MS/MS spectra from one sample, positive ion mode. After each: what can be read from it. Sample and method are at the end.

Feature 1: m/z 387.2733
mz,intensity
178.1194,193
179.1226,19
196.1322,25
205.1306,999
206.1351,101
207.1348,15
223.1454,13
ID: Ion formula C20H36N4NaO2+; adduct and structure open. Confidence 0.98. RT 4.1 min.
Annotated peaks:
- 178.1194 = C9H17NNaO+
- 205.1306 = C10H18N2NaO+

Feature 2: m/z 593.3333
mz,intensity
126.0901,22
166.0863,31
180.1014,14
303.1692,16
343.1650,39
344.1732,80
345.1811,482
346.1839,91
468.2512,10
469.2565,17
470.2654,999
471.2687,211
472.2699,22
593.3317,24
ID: C33H45N4O6+; most likely C33H44N4O6 as [M+H]+. No structure assigned. Class: Tetrapyrroles and derivatives. Confidence 0.99. RT 4.6 min.
Annotated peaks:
- 344.1732 = C22H22N3O+
- 345.1811 = C19H25N2O4+
- 593.3317 = C33H45N4O6+ (precursor)
Possible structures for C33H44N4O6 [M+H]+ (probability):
- Urobilinogen, CCC1=C(C)C(Cc2[nH]c(Cc3[nH]c(CC4NC(=O)C(C)=C4CC)c(C)c3CCC(=O)O)c(CCC(=O)O)c2C)NC1=O 0.49
- CCC1=C(C)C(Cc2[nH]c(Cc3[nH]c(CC4NC(=O)C(CC)=C4C)c(C)c3CCC(=O)O)c(CCC(=O)O)c2C)NC1=O 0.03
- CCC=C(C)C(Cc1[nH]c(C=C2N=C(CC3NC(=O)C(C)=C3CC)C(C)=C2CCC(=O)O)c(CCC(=O)O)c1C)NC=O 0.03
- other 0.45

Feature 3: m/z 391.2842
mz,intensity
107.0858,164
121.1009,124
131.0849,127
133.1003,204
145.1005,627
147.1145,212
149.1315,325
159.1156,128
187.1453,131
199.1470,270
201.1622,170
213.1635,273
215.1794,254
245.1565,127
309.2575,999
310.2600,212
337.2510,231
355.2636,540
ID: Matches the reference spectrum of 12-Ketolithocholic acid. Formula C24H38O4, ion [M+H]+, structure CC(CCC(=O)O)C1CCC2C3CCC4CC(O)CCC4(C)C3CC(=O)C12C. Class: Steroids and steroid derivatives. RT 6.1 min.
Annotated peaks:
- 107.0858 = C8H11+
- 121.1009 = C9H13+
- 131.0849 = C10H11+
- 133.1003 = C10H13+
- 145.1005 = C11H13+
- 149.1315 = C11H17+
- 159.1156 = C12H15+
- 199.1470 = C15H19+
- 201.1622 = C15H21+
- 213.1635 = C16H21+
- 215.1794 = C16H23+
- 309.2575 = C23H33+ loss of CH6O4
- 337.2510 = C24H33O+ loss of 3 H2O
- 355.2636 = C24H35O2+ loss of 2 H2O

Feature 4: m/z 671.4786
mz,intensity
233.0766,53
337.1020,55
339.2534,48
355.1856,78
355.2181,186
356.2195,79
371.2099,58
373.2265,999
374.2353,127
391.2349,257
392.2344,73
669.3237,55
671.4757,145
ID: No annotation. RT 6.7 min.

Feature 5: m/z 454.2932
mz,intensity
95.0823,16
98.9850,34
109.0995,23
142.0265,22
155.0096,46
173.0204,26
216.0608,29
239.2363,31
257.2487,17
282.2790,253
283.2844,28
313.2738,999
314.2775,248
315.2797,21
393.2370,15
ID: [M+H]+ of LPE 16:0, C21H44NO7P (rule-based lipid annotation). Branching and the place of the chain on the backbone are not determined. RT 6.9 min.
Annotated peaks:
- 155.0096 = C3H8O5P+
- 282.2790 = C18H36NO+
- 313.2738 = C19H37O3+

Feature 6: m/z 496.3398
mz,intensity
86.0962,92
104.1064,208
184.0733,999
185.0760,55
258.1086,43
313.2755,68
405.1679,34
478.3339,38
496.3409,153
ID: lysophosphatidylcholine; LPC 16:0; C24H50NO7P; [M+H]+. RT 7.0 min.
Annotated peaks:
- 86.0962 = C5H12N+
- 104.1064 = C5H14NO+
- 184.0733 = C5H15NO4P+
- 258.1086 = C8H21NO6P+
- 496.3409 = C24H51NO7P+ (precursor)

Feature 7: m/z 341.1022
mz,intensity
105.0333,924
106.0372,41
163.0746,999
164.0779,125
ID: Ion formula C19H17O6+; adduct and structure open. Confidence 0.98. RT 7.2 min.
Annotated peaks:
- 105.0333 = C7H5O+
- 163.0746 = C10H11O2+

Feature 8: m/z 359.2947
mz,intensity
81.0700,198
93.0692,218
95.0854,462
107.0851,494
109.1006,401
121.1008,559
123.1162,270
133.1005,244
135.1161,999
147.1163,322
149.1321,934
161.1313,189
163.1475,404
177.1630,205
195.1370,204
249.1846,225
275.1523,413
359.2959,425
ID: Level 2: Lithocholic acid | C24H40O3 | [M+H-H2O]+ | CC(CCC(=O)O)C1CCC2C3CCC4CC(O)CCC4(C)C3CCC12C. (Lipids and lipid-like molecules > Steroids and steroid derivatives). RT 7.4 min.
Annotated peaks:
- 81.0700 = C6H9+
- 93.0692 = C7H9+
- 95.0854 = C7H11+
- 107.0851 = C8H11+
- 109.1006 = C8H13+
- 121.1008 = C9H13+
- 123.1162 = C9H15+
- 133.1005 = C10H13+
- 135.1161 = C10H15+
- 147.1163 = C11H15+
- 149.1321 = C11H17+
- 161.1313 = C12H17+
- 163.1475 = C12H19+
- 177.1630 = C13H21+
- 195.1370 = C12H19O2+
- 249.1846 = C16H25O2+
- 359.2959 = C24H39O2+ (precursor)

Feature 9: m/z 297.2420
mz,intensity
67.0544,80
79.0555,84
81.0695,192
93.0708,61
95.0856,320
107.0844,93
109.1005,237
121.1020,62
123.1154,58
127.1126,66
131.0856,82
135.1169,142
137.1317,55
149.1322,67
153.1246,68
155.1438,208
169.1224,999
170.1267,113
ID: Ion formula C18H33O3+; adduct and structure open. Confidence 1.00. RT 7.5 min.
Annotated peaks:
- 67.0544 = C5H7+
- 81.0695 = C6H9+
- 93.0708 = C7H9+
- 95.0856 = C7H11+
- 107.0844 = C8H11+
- 109.1005 = C8H13+
- 121.1020 = C9H13+
- 127.1126 = C8H15O+
- 131.0856 = C10H11+
- 135.1169 = C10H15+
- 137.1317 = C10H17+
- 149.1322 = C11H17+
- 155.1438 = C10H19O+
- 169.1224 = C10H17O2+

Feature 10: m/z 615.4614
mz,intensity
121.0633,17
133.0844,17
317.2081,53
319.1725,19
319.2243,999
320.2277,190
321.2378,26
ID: Ion formula C36H64NaO6+; adduct and structure open. Class: Fatty Acyls. Confidence 0.96. RT 7.5 min.
Annotated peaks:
- 317.2081 = C18H30NaO3+

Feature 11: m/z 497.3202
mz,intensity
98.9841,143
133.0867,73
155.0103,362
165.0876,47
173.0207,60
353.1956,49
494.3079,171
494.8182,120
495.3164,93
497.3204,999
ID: No confident match or formula. RT 7.6 min.

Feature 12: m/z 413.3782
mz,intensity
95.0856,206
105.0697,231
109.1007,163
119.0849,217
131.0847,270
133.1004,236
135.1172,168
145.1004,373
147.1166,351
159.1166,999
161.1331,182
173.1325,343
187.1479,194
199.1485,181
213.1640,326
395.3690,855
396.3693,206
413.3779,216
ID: Ion formula C29H49O+; adduct and structure open. Class: Steroids and steroid derivatives. Confidence 0.99. RT 8.0 min.
Annotated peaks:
- 95.0856 = C7H11+
- 105.0697 = C8H9+
- 109.1007 = C8H13+
- 119.0849 = C9H11+
- 131.0847 = C10H11+
- 133.1004 = C10H13+
- 135.1172 = C10H15+
- 145.1004 = C11H13+
- 147.1166 = C11H15+
- 159.1166 = C12H15+
- 161.1331 = C12H17+
- 173.1325 = C13H17+
- 187.1479 = C14H19+
- 199.1485 = C15H19+
- 213.1640 = C16H21+
- 395.3690 = C29H47+ loss of H2O
- 413.3779 = C29H49O+ (precursor)

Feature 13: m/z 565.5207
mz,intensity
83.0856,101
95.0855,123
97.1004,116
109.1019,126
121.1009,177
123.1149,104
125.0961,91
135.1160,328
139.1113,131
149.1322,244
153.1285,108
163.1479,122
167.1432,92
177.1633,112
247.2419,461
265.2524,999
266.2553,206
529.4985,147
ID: Ion formula C36H69O4+; adduct and structure open. Class: Fatty Acyls. Confidence 1.00. RT 9.0 min.
Annotated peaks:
- 83.0856 = C6H11+
- 95.0855 = C7H11+
- 97.1004 = C7H13+
- 109.1019 = C8H13+
- 121.1009 = C9H13+
- 125.0961 = C8H13O+
- 135.1160 = C10H15+
- 139.1113 = C9H15O+
- 149.1322 = C11H17+
- 163.1479 = C12H19+
- 167.1432 = C11H19O+
- 177.1633 = C13H21+
- 247.2419 = C18H31+
- 265.2524 = C18H33O+
- 529.4985 = C36H65O2+ loss of 2 H2O

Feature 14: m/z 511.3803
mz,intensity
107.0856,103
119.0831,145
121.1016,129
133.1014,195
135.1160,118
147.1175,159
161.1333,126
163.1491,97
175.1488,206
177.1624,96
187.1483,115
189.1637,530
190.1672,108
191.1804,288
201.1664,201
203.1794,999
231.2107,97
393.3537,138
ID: Ion formula C33H51O4+; adduct and structure open. Class: Prenol lipids. Confidence 1.00. RT 9.3 min.
Annotated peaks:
- 107.0856 = C8H11+
- 121.1016 = C9H13+
- 133.1014 = C10H13+
- 135.1160 = C10H15+
- 147.1175 = C11H15+
- 175.1488 = C13H19+
- 177.1624 = C13H21+
- 187.1483 = C14H19+
- 189.1637 = C14H21+
- 203.1794 = C15H23+
- 231.2107 = C17H27+

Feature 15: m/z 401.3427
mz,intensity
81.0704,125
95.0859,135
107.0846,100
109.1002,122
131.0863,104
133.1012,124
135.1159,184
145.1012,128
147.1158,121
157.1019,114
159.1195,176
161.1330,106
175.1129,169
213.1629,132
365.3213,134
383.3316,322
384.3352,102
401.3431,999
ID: C27H45O2+; most likely C27H44O2 as [M+H]+. No structure assigned. Class: Steroids and steroid derivatives. Confidence 0.93. RT 9.4 min.
Annotated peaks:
- 81.0704 = C6H9+
- 95.0859 = C7H11+
- 107.0846 = C8H11+
- 109.1002 = C8H13+
- 131.0863 = C10H11+
- 133.1012 = C10H13+
- 135.1159 = C10H15+
- 145.1012 = C11H13+
- 147.1158 = C11H15+
- 157.1019 = C12H13+
- 161.1330 = C12H17+
- 213.1629 = C16H21+
- 365.3213 = C27H41+ loss of 2 H2O
- 383.3316 = C27H43O+ loss of H2O
- 401.3431 = C27H45O2+ (precursor)
Possible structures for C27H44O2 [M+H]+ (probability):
- 7-Oxocholesterol, CC(C)CCCC(C)C1CCC2C3C(=O)C=C4CC(O)CCC4(C)C3CCC12C 0.30
- CC(C)CCCC(C)C1CCC2C3C(C=O)=C4CC(O)CCC4(C)C3CCC12C 0.05
- alfacalcidol, C=C1C(=CC=C2CCCC3(C)C2CCC3C(C)CCCC(C)C)CC(O)CC1O 0.05
- other 0.60

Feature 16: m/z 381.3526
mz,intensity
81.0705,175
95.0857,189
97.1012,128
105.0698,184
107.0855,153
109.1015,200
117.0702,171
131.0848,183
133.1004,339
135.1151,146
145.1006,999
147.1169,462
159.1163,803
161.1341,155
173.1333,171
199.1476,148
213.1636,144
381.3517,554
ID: Ion formula C28H45+; adduct and structure open. Class: Steroids and steroid derivatives. Confidence 0.97. RT 9.4 min.
Annotated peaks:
- 81.0705 = C6H9+
- 95.0857 = C7H11+
- 97.1012 = C7H13+
- 105.0698 = C8H9+
- 107.0855 = C8H11+
- 109.1015 = C8H13+
- 117.0702 = C9H9+
- 131.0848 = C10H11+
- 133.1004 = C10H13+
- 145.1006 = C11H13+
- 147.1169 = C11H15+
- 159.1163 = C12H15+
- 199.1476 = C15H19+
- 213.1636 = C16H21+
- 381.3517 = C28H45+ (precursor)

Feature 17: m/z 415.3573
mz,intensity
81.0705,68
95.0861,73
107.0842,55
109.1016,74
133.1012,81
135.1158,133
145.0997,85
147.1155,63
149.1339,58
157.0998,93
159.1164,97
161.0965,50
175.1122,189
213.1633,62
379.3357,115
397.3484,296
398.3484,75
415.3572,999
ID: C28H47O2+; most likely C28H46O2 as [M+H]+. No structure assigned. Class: Steroids and steroid derivatives. Confidence 0.82. RT 9.6 min.
Annotated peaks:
- 81.0705 = C6H9+
- 95.0861 = C7H11+
- 107.0842 = C8H11+
- 109.1016 = C8H13+
- 133.1012 = C10H13+
- 135.1158 = C10H15+
- 147.1155 = C11H15+
- 157.0998 = C12H13+
- 159.1164 = C12H15+
- 161.0965 = C11H13O+
- 175.1122 = C12H15O+
- 213.1633 = C16H21+
- 379.3357 = C28H43+ loss of 2 H2O
- 397.3484 = C28H45O+ loss of H2O
- 415.3572 = C28H47O2+ (precursor)
Possible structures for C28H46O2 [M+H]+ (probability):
- CC(C)C(C)CCC(C)C1CCC2C3C(C=O)=C4CC(O)CCC4(C)C3CCC12C 0.17
- 7-Ketocampesterol, CC(C)C(C)CCC(C)C1CCC2C3C(=O)C=C4CC(O)CCC4(C)C3CCC12C 0.12
- CCC(CCCC1CCC2C3C(=O)C=C4CC(O)CCC4(C)C3CCC12C)C(C)C 0.03
- other 0.68

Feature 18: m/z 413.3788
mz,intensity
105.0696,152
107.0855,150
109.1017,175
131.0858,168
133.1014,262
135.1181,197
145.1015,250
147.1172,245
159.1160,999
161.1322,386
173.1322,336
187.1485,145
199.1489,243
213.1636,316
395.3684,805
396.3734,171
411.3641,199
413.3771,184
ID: Ion formula C29H49O+; adduct and structure open. Class: Steroids and steroid derivatives. Confidence 0.99. RT 9.7 min.
Annotated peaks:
- 105.0696 = C8H9+
- 107.0855 = C8H11+
- 109.1017 = C8H13+
- 131.0858 = C10H11+
- 133.1014 = C10H13+
- 145.1015 = C11H13+
- 147.1172 = C11H15+
- 159.1160 = C12H15+
- 161.1322 = C12H17+
- 173.1322 = C13H17+
- 187.1485 = C14H19+
- 199.1489 = C15H19+
- 213.1636 = C16H21+
- 395.3684 = C29H47+ loss of H2O
- 413.3771 = C29H49O+ (precursor)

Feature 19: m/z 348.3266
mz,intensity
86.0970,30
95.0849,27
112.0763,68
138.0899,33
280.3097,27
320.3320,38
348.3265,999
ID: Ion formula C23H42NO+; adduct and structure open. Confidence 1.00. RT 9.9 min.
Annotated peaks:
- 86.0970 = C5H12N+
- 95.0849 = C7H11+
- 112.0763 = C6H10NO+
- 138.0899 = C8H12NO+
- 320.3320 = C22H42N+ loss of CO
- 348.3265 = C23H42NO+ (precursor)

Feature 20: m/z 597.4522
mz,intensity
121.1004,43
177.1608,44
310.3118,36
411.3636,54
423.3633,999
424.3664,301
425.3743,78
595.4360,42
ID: C38H61O5+; most likely C38H60O5 as [M+H]+. No structure assigned. Class: Prenol lipids. Confidence 0.90. RT 9.9 min.
Annotated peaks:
- 121.1004 = C9H13+
- 411.3636 = C29H47O+
- 423.3633 = C30H47O+
- 425.3743 = C30H49O+
Possible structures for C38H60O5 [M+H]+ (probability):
- C=C(C)C1CCC2(C=O)CCC3(C)C(CCC4C5(C)CCC(OC(=O)CC(C)(C)CC(=O)OC)C(C)(C)C5CCC43C)C12 0.19
- C=C(C)C1CCC2(CC=O)CCC3(C)C(CCC4C5(C)CCC(OC(=O)CC(C)(C)CC(=O)O)C(C)(C)C5CCC43C)C12 0.03
- other 0.78

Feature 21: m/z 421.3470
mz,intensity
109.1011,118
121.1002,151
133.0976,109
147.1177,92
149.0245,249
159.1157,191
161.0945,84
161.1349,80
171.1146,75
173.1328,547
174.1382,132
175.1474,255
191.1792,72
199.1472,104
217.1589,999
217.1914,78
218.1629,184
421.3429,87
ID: Ion formula C30H45O+; adduct and structure open. Confidence 0.98. RT 10.0 min.
Annotated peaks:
- 109.1011 = C8H13+
- 121.1002 = C9H13+
- 159.1157 = C12H15+
- 173.1328 = C13H17+
- 175.1474 = C13H19+
- 191.1792 = C14H23+
- 199.1472 = C15H19+
- 217.1589 = C15H21O+
- 421.3429 = C30H45O+ (precursor)

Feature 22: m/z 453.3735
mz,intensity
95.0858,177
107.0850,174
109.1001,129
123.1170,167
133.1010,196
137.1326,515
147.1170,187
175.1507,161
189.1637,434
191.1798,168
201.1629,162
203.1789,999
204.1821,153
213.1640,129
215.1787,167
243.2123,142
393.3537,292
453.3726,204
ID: Ion formula C31H49O2+; adduct and structure open. Class: Prenol lipids. Confidence 0.99. RT 10.3 min.
Annotated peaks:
- 95.0858 = C7H11+
- 107.0850 = C8H11+
- 109.1001 = C8H13+
- 123.1170 = C9H15+
- 133.1010 = C10H13+
- 137.1326 = C10H17+
- 147.1170 = C11H15+
- 189.1637 = C14H21+
- 191.1798 = C14H23+
- 201.1629 = C15H21+
- 203.1789 = C15H23+
- 213.1640 = C16H21+
- 215.1787 = C16H23+
- 453.3726 = C31H49O2+ (precursor)

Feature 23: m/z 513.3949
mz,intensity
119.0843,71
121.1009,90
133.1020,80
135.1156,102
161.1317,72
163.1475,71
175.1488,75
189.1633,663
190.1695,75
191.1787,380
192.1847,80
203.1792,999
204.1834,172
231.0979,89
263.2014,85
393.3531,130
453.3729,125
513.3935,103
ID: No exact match. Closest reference: Ursolic acid 3-acetate, CC(=O)OC1CCC2(C)C(CCC3(C)C2CC=C2C4C(C)C(C)CCC4(C(=O)O)CCC23C)C1(C)C ([M+H]+ 499.3782), shifted by +14.0157 (+CH2). That gives C33H52O4 ([M+H]+). The link is tentative. RT 10.3 min.
Annotated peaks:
- 119.0843 = C9H11+
- 121.1009 = C9H13+
- 133.1020 = C10H13+
- 135.1156 = C10H15+
- 161.1317 = C12H17+
- 163.1475 = C12H19+
- 175.1488 = C13H19+
- 189.1633 = C14H21+
- 191.1787 = C14H23+
- 203.1792 = C15H23+
- 263.2014 = C17H27O2+
- 393.3531 = C29H45+
- 453.3729 = C31H49O2+ loss of C2H4O2
- 513.3935 = C33H53O4+ (precursor)

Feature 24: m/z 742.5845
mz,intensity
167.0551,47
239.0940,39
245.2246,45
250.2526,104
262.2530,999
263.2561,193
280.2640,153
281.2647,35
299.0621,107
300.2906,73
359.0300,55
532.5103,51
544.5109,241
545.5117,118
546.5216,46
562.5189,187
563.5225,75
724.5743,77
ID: C42H80NO9+; most likely C42H79NO9 as [M+H]+. No structure assigned. Class: Sphingolipids. Confidence 0.98. RT 10.5 min.
Annotated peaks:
- 167.0551 = C5H11O6+
- 245.2246 = C18H29+
- 250.2526 = C17H32N+
- 262.2530 = C18H32N+
- 280.2640 = C18H34NO+
- 300.2906 = C18H38NO2+
- 532.5103 = C35H66NO2+
- 544.5109 = C36H66NO2+
- 546.5216 = C36H68NO2+
- 562.5189 = C36H68NO3+
- 724.5743 = C42H78NO8+ loss of H2O

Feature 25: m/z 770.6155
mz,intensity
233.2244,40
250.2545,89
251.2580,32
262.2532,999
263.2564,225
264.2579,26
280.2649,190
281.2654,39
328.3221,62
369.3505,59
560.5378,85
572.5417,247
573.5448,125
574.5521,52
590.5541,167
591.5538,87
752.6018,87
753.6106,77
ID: Lipid HexCer 38:2;O3 (C44H83NO9, [M+H]+); chains and positions are not fixed. Confidence 0.99. RT 11.0 min.
Annotated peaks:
- 262.2532 = C18H32N+
- 328.3221 = C20H42NO2+
- 369.3505 = C27H45+
- 560.5378 = C37H70NO2+
- 572.5417 = C38H70NO2+
- 573.5448 = C35H73O5+
- 574.5521 = C38H72NO2+
- 752.6018 = C44H82NO8+ loss of H2O

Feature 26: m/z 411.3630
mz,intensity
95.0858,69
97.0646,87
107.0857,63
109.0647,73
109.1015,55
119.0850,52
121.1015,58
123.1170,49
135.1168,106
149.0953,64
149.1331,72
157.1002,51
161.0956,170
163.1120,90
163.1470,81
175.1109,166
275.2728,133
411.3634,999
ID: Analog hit: a known compound | CC(C)CCCC(C)C1CCC2C3=CC=C4CC(=O)CCC4(C)C3CCC21C | [M+H]+ | delta +28.0313 | +C2H4. Ion C29H47O+, neutral C29H46O. Treat the relationship as a lead only. RT 11.0 min.
Annotated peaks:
- 95.0858 = C7H11+
- 97.0646 = C6H9O+
- 107.0857 = C8H11+
- 109.0647 = C7H9O+
- 109.1015 = C8H13+
- 119.0850 = C9H11+
- 121.1015 = C9H13+
- 123.1170 = C9H15+
- 135.1168 = C10H15+
- 149.0953 = C10H13O+
- 149.1331 = C11H17+
- 157.1002 = C12H13+
- 161.0956 = C11H13O+
- 163.1120 = C11H15O+
- 163.1470 = C12H19+
- 175.1109 = C12H15O+
- 275.2728 = C20H35+
- 411.3634 = C29H47O+ (precursor)

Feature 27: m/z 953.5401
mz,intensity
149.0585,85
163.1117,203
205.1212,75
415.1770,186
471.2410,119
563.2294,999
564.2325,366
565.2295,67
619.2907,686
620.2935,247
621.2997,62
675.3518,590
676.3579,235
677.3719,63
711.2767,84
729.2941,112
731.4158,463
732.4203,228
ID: No annotation. RT 11.2 min.

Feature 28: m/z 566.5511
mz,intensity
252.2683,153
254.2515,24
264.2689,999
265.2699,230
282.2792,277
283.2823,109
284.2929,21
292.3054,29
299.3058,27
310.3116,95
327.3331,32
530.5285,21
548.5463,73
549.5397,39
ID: Level 3: Cer 18:1;O2/18:0 | C36H71NO3 | [M+H]+. RT 12.0 min.
Annotated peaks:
- 252.2683 = C17H34N+
- 264.2689 = C18H34N+
- 282.2792 = C18H36NO+
- 310.3116 = C20H40NO+

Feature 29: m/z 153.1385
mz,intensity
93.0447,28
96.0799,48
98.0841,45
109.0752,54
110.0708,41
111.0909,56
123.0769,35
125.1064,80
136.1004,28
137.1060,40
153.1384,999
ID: Ion formula C9H17N2+; adduct and structure open. Class: Azepanes. Confidence 1.00. RT 13.2 min.
Annotated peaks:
- 96.0799 = C6H10N+ loss of C3H7N
- 109.0752 = C6H9N2+ loss of C3H8
- 111.0909 = C6H11N2+ loss of C3H6
- 125.1064 = C7H13N2+ loss of C2H4
- 137.1060 = C8H13N2+ loss of CH4
- 153.1384 = C9H17N2+ (precursor)

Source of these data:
Source: Homo sapiens
Instrument: maXis
Study design: Untargeted LC-MS/MS metabolomics of human fecal samples extracted with methanol.
Preparation in this study: Standard methanol extraction of feces; C18 reversed-phase UHPLC; Bruker maXis Impact Q-TOF, positive mode LC-MS/MS.
Extract: methanol
Material: feces
Method: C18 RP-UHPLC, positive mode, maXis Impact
Study: DDW fecal samples
Tags: human, fecal
